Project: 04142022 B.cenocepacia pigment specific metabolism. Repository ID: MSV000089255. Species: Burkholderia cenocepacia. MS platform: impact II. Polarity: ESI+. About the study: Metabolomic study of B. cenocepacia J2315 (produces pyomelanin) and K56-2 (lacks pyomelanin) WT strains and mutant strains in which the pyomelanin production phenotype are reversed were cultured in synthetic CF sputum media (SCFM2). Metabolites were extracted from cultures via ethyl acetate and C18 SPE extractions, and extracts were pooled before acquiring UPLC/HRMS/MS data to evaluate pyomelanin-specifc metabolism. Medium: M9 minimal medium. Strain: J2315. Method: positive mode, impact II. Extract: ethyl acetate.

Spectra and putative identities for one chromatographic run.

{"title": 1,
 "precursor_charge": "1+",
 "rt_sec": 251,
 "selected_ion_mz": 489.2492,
 "peak_list": [[70.0646, 6, "C4H8N+"], [120.0808, 15, "C8H10N+"], [154.0742, 5], [217.1336, 4, "C13H17N2O+"], [245.1283, 100, "C14H17N2O2+"], [246.1322, 20]]}
Call: The ion is C28H33N4O4+. Likely class: Carboxylic acids and derivatives.

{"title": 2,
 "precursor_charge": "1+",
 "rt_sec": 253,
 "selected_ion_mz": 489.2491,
 "peak_list": [[70.0648, 8, "C4H8N+"], [120.0811, 14, "C8H10N+"], [217.1327, 4, "C13H17N2O+"], [244.0938, 5], [245.1285, 100, "C14H17N2O2+"], [246.1310, 16]]}
Call: The ion is C28H33N4O4+. Likely class: Carboxylic acids and derivatives.

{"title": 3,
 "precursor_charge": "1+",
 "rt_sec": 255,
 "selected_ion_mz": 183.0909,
 "peak_list": [[91.0543, 2, "C7H7+ (loss of C5H4N2)"], [115.0539, 25, "C9H7+ (loss of C3H4N2)"], [116.0579, 3], [142.0651, 6, "C10H8N+ (loss of C2H3N)"], [151.0447, 1], [168.0685, 7, "C11H8N2+•"], [169.0570, 3], [183.0913, 100, "precursor"]]}
Call: Harman, Cc1nccc2c1[nH]c1ccccc12; C12H10N2, [M+H]+. No standard was run. Likely class: Harmala alkaloids.
Structure candidates for C12H10N2 [M+H]+, most likely first: Harman, Cc1nccc2c1[nH]c1ccccc12, p=91%; not listed, p=9%

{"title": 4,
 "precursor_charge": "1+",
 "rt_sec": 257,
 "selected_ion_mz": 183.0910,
 "peak_list": [[91.0540, 2, "C7H7+ (loss of C5H4N2)"], [115.0539, 26, "C9H7+ (loss of C3H4N2)"], [116.0561, 3], [129.0699, 1, "C10H9+ (loss of C2H2N2)"], [142.0652, 6, "C10H8N+ (loss of C2H3N)"], [160.0515, 2], [167.0600, 2, "C11H7N2+ (loss of CH4)"], [168.0683, 5, "C11H8N2+•"], [169.0571, 2], [183.0914, 100, "precursor"]]}
Call: Harman, Cc1nccc2c1[nH]c1ccccc12; C12H10N2, [M+H]+. No standard was run.
Structure candidates for C12H10N2 [M+H]+, most likely first: Harman, Cc1nccc2c1[nH]c1ccccc12, p=92%; not listed, p=8%

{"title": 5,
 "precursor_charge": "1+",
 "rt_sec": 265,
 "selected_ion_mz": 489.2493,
 "peak_list": [[70.0649, 8, "C4H8N+"], [120.0807, 15, "C8H10N+"], [154.0732, 3], [217.1344, 4, "C13H17N2O+"], [245.1287, 100, "C14H17N2O2+"], [246.1319, 14]]}
Call: The ion is C28H33N4O4+. Likely class: Carboxylic acids and derivatives.

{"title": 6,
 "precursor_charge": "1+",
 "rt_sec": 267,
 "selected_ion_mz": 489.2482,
 "peak_list": [[70.0650, 9, "C4H8N+"], [120.0807, 13, "C8H10N+"], [154.0742, 4], [217.1356, 3], [245.1284, 100, "C14H17N2O2+"], [246.1314, 16]]}
Call: The ion is C28H33N4O4+. Likely class: Carboxylic acids and derivatives.

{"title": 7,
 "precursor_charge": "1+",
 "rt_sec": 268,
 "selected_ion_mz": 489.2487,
 "peak_list": [[70.0651, 6, "C4H8N+"], [120.0808, 13, "C8H10N+"], [154.0732, 3], [217.1329, 3], [245.1281, 100, "C14H17N2O2+"], [246.1313, 15]]}
Call: The ion is C28H33N4O4+.

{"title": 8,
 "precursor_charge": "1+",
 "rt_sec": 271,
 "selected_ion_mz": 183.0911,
 "peak_list": [[91.0540, 7, "C7H7+ (loss of C5H4N2)"], [115.0537, 15, "C9H7+ (loss of C3H4N2)"], [142.0638, 6, "C10H8N+ (loss of C2H3N)"], [169.0560, 6], [183.0914, 100, "precursor"]]}
Call: The ion is C12H11N2+.

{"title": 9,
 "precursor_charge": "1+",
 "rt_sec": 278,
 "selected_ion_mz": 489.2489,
 "peak_list": [[70.0649, 7, "C4H8N+"], [120.0805, 14, "C8H10N+"], [154.0732, 3], [217.1337, 4, "C13H17N2O+"], [245.1281, 100, "C14H17N2O2+"], [246.1310, 15]]}
Call: The ion is C28H33N4O4+. Likely class: Carboxylic acids and derivatives.

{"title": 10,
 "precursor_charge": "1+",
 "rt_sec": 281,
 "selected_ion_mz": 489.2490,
 "peak_list": [[70.0651, 8, "C4H8N+"], [120.0802, 15, "C8H10N+"], [154.0733, 4], [217.1338, 4, "C13H17N2O+"], [245.1279, 100, "C14H17N2O2+"], [246.1310, 13]]}
Call: The ion is C28H33N4O4+.

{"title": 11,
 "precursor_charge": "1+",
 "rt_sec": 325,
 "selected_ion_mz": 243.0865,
 "peak_list": [[103.0541, 4, "C8H7+"], [118.0649, 6, "C8H8N+"], [120.0798, 3], [130.0642, 9, "C9H8N+"], [145.0755, 18, "C9H9N2+ (loss of C3H2N2O2)"], [157.0650, 5], [170.0703, 17, "C10H8N3+ (loss of C2H3NO2)"], [172.0869, 75, "C10H10N3+ (loss of C2HNO2)"], [173.0895, 9], [198.0659, 69, "C11H8N3O+ (loss of CH3NO)"], [199.0688, 7], [200.0809, 6, "C11H10N3O+ (loss of HNCO)"], [216.0762, 27, "C11H10N3O2+ (loss of HCN)"], [217.0804, 4], [241.1043, 12], [243.0874, 100, "precursor"]]}
Call: lumichrome, C12H10N4O2, [M+H]+, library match (level 2). SMILES Cc1cc2nc3nc(O)nc(O)c3nc2cc1C. (Organoheterocyclic compounds / Pteridines and derivatives)

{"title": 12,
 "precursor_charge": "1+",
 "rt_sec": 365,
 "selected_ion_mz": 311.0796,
 "peak_list": [[92.0492, 37, "C6H6N+"], [93.0547, 4], [99.0551, 2, "C4H7N2O+"], [108.0442, 56, "C6H6NO+"], [109.0470, 4], [110.0598, 2, "C6H8NO+"], [125.0576, 2], [127.0505, 3, "C5H7N2O2+"], [141.0531, 4], [154.0609, 9, "C6H8N3O2+"], [155.0685, 4], [156.0110, 26, "C6H6NO2S+"], [156.0764, 77, "C6H10N3O2+"], [157.0478, 2], [157.0791, 6], [173.0582, 6], [218.0229, 5, "C6H8N3O4S+ (loss of C6H7N)"], [230.0795, 3], [245.1030, 5, "C12H13N4O2+ (loss of H2O2S)"], [311.0803, 100, "precursor"]]}
Call: Level 2: Sulfadimethoxine | C12H14N4O4S | [M+H]+ | COc1cc(NS(=O)(=O)c2ccc(N)cc2)nc(OC)n1 Could also be Sulfadoxine (COc1ncnc(NS(=O)(=O)c2ccc(N)cc2)c1OC). Belongs to Benzenoids > Benzene and substituted derivatives.
